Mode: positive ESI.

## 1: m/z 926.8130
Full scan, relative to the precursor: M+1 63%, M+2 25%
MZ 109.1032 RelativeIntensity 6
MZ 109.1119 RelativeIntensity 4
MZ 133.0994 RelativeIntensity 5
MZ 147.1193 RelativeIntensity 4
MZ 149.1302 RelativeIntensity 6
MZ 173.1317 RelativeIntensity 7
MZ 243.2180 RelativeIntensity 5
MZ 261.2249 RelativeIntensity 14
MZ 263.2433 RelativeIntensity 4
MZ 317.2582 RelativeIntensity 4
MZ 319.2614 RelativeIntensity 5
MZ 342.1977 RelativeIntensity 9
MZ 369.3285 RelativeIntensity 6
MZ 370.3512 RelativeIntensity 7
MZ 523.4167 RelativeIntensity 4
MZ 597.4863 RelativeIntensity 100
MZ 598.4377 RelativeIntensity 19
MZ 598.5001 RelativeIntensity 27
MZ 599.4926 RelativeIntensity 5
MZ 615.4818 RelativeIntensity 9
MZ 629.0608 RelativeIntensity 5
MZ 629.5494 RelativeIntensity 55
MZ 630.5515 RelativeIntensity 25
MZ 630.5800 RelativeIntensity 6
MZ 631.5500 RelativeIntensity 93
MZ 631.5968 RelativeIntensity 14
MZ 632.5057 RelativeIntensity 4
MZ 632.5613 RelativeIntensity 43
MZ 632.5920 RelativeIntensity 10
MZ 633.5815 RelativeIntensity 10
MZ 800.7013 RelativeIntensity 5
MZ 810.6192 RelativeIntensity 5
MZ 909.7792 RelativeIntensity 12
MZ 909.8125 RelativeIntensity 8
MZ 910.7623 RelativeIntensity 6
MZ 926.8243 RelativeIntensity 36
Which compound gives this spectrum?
Composition C59H108NO6+; not identified further. Likely class: Glycerolipids. (p = 0.91). Observed at 530 s. CE 20.
Peak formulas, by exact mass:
  926.8243 C59H108NO6+ (precursor)
  633.5815 C41H77O4+
  632.5613 C40H74NO4+
  629.5494 C41H73O4+
  597.4863 C39H65O4+
  173.1317 C13H17+

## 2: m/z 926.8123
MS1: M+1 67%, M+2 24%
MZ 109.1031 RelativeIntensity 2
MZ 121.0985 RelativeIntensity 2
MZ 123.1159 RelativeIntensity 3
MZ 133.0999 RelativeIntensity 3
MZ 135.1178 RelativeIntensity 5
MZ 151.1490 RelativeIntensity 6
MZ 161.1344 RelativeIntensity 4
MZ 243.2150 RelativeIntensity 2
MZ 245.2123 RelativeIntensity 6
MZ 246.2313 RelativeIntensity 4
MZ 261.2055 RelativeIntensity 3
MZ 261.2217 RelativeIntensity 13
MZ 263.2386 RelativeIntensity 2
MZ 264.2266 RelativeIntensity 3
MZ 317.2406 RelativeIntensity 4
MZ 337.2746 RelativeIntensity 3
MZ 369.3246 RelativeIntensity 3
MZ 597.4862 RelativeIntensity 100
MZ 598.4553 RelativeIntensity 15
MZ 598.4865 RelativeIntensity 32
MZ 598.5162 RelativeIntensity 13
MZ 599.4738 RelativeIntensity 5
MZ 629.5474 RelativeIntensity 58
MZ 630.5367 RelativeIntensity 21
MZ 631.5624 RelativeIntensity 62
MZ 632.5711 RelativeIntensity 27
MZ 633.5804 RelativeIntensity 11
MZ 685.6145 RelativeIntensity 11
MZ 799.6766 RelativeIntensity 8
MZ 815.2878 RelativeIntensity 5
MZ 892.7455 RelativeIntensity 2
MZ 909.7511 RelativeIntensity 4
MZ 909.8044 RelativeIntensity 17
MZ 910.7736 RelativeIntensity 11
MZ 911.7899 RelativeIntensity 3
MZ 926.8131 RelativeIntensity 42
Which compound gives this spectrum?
Level 3: TG 56:5 | C59H104O6 | [M+NH4]+. Observed at 527 s. CE 20.
Peak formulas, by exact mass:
  926.8131 C59H108NO6+ (precursor)
  685.6145 C45H81O4+
  633.5804 C41H77O4+
  597.4862 C39H65O4+
  261.2217 C18H29O+
  151.1490 C11H19+
  135.1178 C10H15+

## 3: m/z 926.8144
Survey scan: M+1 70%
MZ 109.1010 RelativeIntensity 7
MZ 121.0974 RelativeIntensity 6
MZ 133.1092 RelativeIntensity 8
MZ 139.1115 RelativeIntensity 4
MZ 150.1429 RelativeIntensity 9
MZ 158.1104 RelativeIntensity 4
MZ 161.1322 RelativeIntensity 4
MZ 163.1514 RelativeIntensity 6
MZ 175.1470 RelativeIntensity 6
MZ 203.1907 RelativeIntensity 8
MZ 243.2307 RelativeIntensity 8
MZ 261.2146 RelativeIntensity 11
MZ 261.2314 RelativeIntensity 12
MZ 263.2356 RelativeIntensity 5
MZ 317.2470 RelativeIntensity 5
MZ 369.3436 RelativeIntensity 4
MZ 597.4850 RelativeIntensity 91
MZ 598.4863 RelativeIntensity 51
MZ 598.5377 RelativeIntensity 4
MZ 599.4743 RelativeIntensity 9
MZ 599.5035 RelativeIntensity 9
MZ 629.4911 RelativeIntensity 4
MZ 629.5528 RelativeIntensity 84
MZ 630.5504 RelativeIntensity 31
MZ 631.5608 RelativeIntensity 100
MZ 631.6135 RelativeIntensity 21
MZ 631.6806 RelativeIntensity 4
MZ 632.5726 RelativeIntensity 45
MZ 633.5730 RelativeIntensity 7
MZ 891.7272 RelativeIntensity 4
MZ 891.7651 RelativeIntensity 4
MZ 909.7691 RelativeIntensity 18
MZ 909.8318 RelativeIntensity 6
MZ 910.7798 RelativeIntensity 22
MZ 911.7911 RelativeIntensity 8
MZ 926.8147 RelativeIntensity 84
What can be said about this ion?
Lipid: TG 56:5 (C59H104O6, [M+NH4]+). Observed at 529 s. CE 20.
Peak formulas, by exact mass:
  926.8147 C59H108NO6+ (precursor)
  632.5726 C41H76O4+•
  599.5035 C39H67O4+
  317.2470 C21H33O2+
  161.1322 C12H17+
  139.1115 C9H15O+
  109.1010 C8H13+

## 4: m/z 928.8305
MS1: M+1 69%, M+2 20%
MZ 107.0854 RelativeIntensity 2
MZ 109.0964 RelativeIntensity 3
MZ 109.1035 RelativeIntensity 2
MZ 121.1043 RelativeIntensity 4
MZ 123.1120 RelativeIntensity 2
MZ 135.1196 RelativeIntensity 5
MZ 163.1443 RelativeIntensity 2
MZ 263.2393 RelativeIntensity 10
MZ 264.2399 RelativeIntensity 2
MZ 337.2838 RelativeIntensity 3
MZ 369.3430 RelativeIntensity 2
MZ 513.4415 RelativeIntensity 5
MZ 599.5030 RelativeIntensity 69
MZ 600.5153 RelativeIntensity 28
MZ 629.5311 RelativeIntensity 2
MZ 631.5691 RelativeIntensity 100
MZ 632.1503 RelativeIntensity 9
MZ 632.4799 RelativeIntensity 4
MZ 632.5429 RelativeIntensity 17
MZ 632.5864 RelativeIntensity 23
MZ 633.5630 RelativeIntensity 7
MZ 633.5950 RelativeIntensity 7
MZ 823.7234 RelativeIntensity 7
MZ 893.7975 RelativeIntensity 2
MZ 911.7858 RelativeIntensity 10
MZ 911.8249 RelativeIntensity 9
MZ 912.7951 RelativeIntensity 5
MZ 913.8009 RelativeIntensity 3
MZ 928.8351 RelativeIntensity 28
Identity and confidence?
Lipid: TG 56:4 (C59H106O6, [M+NH4]+). Observed at 547 s. CE 20.
Peak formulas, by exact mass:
  928.8351 C59H110NO6+ (precursor)
  599.5030 C39H67O4+

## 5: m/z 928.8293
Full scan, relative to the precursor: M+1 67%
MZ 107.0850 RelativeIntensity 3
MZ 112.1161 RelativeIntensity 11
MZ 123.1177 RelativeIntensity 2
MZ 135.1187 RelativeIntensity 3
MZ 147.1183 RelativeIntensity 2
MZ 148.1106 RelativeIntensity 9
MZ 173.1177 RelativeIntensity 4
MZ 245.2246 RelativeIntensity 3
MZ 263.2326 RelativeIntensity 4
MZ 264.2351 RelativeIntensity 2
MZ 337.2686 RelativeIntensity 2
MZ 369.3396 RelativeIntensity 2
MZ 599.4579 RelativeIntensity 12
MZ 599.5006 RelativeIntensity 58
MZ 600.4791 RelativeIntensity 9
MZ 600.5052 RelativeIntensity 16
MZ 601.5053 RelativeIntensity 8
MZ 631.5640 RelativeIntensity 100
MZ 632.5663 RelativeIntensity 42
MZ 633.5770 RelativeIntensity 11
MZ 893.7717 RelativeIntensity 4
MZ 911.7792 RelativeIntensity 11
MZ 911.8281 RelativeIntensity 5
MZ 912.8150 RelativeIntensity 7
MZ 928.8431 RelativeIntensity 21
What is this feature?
triacylglycerol; TG 56:4; C59H106O6; [M+NH4]+. Observed at 546 s. CE 20.
Peak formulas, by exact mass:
  928.8431 C59H110NO6+ (precursor)
  631.5640 C41H75O4+

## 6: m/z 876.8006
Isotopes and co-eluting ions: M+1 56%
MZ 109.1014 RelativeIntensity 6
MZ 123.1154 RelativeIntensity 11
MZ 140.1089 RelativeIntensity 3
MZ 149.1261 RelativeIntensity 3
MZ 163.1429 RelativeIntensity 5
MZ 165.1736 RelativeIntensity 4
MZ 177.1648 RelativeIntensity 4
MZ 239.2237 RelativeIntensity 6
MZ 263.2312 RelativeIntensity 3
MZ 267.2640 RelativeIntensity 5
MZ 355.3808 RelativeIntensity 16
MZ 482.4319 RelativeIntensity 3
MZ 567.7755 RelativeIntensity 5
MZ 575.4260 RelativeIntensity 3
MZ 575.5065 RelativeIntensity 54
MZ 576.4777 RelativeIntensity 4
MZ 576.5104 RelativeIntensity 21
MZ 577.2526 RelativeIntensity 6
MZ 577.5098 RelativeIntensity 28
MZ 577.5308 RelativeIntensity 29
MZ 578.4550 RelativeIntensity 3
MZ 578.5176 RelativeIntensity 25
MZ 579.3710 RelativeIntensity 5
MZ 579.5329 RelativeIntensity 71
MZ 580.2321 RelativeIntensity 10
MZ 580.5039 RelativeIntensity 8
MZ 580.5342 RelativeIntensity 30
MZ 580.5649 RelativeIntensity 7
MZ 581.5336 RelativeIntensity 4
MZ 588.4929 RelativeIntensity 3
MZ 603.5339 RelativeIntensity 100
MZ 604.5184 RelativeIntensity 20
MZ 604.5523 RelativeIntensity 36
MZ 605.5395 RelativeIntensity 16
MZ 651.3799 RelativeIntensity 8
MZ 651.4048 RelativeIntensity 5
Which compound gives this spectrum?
Composition C55H106NO6+; not identified further. Likely class: Glycerolipids. (p = 0.99). Observed at 533 s. CE 20.
Peak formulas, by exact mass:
  604.5523 C35H74NO6+
  603.5339 C39H71O4+
  580.5649 C37H74NO3+
  579.5329 C37H71O4+
  177.1648 C13H21+
  109.1014 C8H13+

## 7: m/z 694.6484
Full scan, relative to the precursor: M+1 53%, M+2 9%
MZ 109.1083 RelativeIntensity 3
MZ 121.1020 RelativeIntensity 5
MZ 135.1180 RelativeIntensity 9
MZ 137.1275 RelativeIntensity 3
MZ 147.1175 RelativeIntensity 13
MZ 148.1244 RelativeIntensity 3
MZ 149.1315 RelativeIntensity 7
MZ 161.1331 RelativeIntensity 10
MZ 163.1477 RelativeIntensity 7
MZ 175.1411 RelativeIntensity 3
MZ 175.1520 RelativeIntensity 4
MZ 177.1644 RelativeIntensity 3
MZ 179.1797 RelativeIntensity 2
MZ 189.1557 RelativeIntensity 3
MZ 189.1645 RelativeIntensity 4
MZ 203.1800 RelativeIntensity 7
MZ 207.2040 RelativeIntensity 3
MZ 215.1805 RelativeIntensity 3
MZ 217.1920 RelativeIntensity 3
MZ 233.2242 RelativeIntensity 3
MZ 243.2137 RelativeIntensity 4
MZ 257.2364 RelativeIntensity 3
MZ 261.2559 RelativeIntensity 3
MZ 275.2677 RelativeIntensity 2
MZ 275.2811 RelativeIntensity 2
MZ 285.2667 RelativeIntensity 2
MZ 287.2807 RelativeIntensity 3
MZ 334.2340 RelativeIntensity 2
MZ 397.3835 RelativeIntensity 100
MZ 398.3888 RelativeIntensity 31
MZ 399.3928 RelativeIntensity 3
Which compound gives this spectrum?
[M+NH4]+ of C47H80O2: SE 29:1/18:2, CCCCCC=CCC=CCCCCCCCC(=O)OC1CCC2(C)C(=CCC3C2CCC2(C)C(C(C)CCC(CC)C(C)C)CCC32)C1, or an isomer much like it. Likely class: Steroids and steroid derivatives. (p = 0.93). Observed at 563 s. CE 20.
Peak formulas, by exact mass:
  397.3835 C29H49+
  203.1800 C15H23+
  189.1645 C14H21+
  163.1477 C12H19+
  161.1331 C12H17+
  149.1315 C11H17+
  147.1175 C11H15+
Structure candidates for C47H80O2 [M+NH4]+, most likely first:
  0.50 SE 29:1/18:2, CCCCCC=CCC=CCCCCCCCC(=O)OC1CCC2(C)C(=CCC3C2CCC2(C)C(C(C)CCC(CC)C(C)C)CCC32)C1
  0.50 other

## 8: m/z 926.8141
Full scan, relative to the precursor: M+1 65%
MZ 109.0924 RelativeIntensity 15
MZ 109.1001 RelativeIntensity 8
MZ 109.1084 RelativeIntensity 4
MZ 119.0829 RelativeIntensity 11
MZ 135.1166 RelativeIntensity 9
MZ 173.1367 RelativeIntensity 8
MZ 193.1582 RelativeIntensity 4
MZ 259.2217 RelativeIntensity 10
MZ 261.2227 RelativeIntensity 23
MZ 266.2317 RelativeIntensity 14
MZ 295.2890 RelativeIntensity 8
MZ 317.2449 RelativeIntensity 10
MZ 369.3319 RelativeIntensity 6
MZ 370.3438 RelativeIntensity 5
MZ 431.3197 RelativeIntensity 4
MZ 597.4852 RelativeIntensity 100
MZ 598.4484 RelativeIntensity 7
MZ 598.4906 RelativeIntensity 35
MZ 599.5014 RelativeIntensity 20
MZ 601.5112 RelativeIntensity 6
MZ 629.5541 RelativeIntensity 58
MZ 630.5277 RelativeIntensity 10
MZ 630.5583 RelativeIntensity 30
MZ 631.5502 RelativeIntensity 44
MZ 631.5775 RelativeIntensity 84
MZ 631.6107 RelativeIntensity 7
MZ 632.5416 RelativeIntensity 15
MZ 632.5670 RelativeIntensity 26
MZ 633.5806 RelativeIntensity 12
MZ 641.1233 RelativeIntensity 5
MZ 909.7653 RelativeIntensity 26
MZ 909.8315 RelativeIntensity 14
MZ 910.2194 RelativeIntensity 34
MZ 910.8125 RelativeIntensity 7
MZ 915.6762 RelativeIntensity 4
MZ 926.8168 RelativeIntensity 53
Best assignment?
[M+NH4]+ of TG 56:5, C59H104O6 (rule-based lipid annotation). Observed at 525 s. CE 20.
Peak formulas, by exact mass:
  926.8168 C59H108NO6+ (precursor)
  633.5806 C41H77O4+
  630.5583 C41H74O4+•
  599.5014 C39H67O4+
  193.1582 C13H21O+
  135.1166 C10H15+

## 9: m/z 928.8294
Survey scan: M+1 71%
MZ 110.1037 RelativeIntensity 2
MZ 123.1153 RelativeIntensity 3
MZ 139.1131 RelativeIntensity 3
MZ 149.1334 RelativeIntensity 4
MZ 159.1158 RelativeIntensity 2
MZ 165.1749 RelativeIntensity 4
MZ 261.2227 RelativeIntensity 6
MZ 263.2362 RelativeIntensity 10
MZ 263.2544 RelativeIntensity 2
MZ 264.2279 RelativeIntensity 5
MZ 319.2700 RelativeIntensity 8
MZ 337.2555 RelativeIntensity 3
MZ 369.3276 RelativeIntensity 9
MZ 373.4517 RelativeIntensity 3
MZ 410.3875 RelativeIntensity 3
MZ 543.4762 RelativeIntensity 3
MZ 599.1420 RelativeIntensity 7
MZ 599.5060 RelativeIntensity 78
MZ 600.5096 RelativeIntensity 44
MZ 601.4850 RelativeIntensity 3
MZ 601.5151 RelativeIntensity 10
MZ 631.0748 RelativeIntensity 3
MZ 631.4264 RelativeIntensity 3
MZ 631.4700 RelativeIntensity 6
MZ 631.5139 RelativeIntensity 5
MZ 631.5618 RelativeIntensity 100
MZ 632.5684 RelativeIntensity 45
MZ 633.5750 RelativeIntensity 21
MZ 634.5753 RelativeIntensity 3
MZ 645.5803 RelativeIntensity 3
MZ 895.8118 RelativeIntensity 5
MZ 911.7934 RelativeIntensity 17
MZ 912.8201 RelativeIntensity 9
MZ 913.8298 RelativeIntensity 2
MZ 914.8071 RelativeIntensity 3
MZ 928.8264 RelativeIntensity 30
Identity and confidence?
Level 3: TG 56:4 | C59H106O6 | [M+NH4]+. Observed at 548 s. CE 20.
Peak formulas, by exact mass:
  928.8264 C59H110NO6+ (precursor)
  600.5096 C39H68O4+•
  263.2362 C18H31O+

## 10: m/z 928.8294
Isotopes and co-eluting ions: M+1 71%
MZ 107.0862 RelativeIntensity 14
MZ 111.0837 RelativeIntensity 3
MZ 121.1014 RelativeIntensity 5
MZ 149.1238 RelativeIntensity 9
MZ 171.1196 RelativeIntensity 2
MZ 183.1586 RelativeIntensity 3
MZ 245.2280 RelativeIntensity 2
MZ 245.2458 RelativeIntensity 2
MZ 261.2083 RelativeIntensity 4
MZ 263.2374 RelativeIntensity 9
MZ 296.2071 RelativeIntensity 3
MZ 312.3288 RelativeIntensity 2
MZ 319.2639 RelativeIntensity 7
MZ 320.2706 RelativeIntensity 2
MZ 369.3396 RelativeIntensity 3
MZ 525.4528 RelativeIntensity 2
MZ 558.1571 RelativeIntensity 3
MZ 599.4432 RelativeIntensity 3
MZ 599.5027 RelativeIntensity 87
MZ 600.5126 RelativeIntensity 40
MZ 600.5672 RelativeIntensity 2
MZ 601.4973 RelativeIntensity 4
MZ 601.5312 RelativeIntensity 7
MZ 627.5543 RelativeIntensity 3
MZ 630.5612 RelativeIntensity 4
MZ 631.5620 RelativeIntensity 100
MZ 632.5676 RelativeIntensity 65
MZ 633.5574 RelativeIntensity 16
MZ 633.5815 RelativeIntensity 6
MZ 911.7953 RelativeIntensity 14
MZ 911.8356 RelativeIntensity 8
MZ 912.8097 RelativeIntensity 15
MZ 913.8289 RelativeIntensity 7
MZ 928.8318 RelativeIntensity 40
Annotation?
Level 3: TG 56:4 | C59H106O6 | [M+NH4]+. Only the total of carbons and double bonds is known. Observed at 548 s. CE 20.
Peak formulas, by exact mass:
  928.8318 C59H110NO6+ (precursor)
  633.5815 C41H77O4+
  600.5126 C39H68O4+•
  599.5027 C39H67O4+
  319.2639 C21H35O2+
  263.2374 C18H31O+
  107.0862 C8H11+

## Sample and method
Listed for the study as a whole: Oryza sativa, blank sample, Lactuca sativa var. capitata, Allium cepa
Instrument: Waters Xevo G2 Q-Tof
Sample: cultivar: White star; tissue: leaf, stem; growth med: soil (promix and vermiculite); organism: Allium fistulosum
Project: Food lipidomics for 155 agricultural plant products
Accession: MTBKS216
